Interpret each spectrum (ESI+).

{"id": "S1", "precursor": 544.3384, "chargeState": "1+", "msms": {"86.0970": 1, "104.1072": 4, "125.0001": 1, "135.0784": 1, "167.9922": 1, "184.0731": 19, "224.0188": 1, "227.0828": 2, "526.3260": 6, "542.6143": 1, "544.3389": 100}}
lysophosphatidylcholine; LPC 20:4; C28H50NO7P; [M+H]+. Retention time: 1.4 min.
Assigned peaks: 86.0970 = C5H12N+ | 104.1072 = C5H14NO+ | 184.0731 = C5H15NO4P+ | 227.0828 = C11H16O3P+ | 544.3389 = C28H51NO7P+ (precursor)

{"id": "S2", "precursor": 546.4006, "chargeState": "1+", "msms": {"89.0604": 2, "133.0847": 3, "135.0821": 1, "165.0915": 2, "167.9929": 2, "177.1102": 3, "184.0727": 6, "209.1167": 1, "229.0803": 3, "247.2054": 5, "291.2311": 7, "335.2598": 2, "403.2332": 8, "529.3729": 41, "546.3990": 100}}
C29H56NO8+; most likely C29H52O8 as [M+NH4]+. No structure assigned. Retention time: 1.5 min.
Structure candidates for C29H52O8 [M+NH4]+, most likely first: CCCCCCC(C)(C)c1ccc(OCCOCCOCCOCCOCCOCCOCCO)cc1: 31% | CCCCCCCCCc1ccc(OCCOCCOCCOCCOCCOCCOCCO)cc1: 15% | CCC(C)CCC(CC)c1ccc(OCCOCCOCCOCCOCCOCCOCCO)cc1: 5% | CC(C)CCCCCCc1ccc(OCCOCCOCCOCCOCCOCCOCCO)cc1: 4% | none of these: 45%
Assigned peaks: 165.0915 = C10H13O2+ | 184.0727 = C9H12O4+• | 247.2054 = C17H27O+ | 291.2311 = C19H31O2+ | 403.2332 = C20H35O8+ | 529.3729 = C29H53O8+ (loss of NH3) | 546.3990 = C29H56NO8+ (precursor)

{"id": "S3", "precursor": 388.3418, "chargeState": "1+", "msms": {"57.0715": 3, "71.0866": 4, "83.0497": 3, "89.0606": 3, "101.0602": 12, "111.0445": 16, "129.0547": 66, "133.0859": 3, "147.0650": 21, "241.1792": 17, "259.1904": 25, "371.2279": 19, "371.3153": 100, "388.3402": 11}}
The ion is C22H46NO4+. Retention time: 2.7 min.
Assigned peaks: 101.0602 = C5H9O2+ | 111.0445 = C6H7O2+ | 129.0547 = C6H9O3+ | 147.0650 = C6H11O4+ | 259.1904 = C14H27O4+ | 371.3153 = C22H43O4+ (loss of NH3) | 388.3402 = C22H46NO4+ (precursor)

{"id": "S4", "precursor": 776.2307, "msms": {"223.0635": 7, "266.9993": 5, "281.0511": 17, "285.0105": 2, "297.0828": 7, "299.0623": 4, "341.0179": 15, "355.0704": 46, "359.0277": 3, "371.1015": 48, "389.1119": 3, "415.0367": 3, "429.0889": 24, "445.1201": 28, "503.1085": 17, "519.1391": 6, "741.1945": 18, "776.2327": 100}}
Unassigned. Retention time: 5.5 min.

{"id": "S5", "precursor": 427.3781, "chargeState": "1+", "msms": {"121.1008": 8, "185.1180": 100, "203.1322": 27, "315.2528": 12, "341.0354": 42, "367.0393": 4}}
C26H51O4+; most likely C26H50O4 as [M+H]+. No structure assigned. Retention time: 5.7 min.
Structure candidates for C26H50O4 [M+H]+, most likely first: bis (2ethylhexyl) sebacate, CCCCC(CC)COC(=O)CCCCCCCCC(=O)OCC(CC)CCCC: 14% | Dioctyl sebacate, CCCCCCCCOC(=O)CCCCCCCCC(=O)OCCCCCCCC: 8% | none of these: 78%
Assigned peaks: 121.1008 = C9H13+ | 185.1180 = C10H17O3+ | 315.2528 = C18H35O4+

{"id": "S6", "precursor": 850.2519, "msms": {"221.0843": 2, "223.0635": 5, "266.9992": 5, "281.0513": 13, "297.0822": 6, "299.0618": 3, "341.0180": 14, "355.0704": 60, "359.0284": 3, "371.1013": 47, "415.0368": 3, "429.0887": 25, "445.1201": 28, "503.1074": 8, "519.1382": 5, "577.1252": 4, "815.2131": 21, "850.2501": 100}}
No annotation. Retention time: 6.2 min.

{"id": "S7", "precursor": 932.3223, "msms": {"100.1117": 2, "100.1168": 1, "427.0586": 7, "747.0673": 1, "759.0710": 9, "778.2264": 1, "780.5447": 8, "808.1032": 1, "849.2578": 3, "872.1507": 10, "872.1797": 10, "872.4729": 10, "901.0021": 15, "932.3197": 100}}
Unknown. Retention time: 6.3 min.

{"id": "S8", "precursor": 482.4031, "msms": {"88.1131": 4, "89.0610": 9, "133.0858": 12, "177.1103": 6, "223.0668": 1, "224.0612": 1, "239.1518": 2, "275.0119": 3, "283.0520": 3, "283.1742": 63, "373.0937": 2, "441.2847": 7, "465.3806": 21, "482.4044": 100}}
Unknown. Retention time: 6.5 min.

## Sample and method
Run type: pooled QC
Study: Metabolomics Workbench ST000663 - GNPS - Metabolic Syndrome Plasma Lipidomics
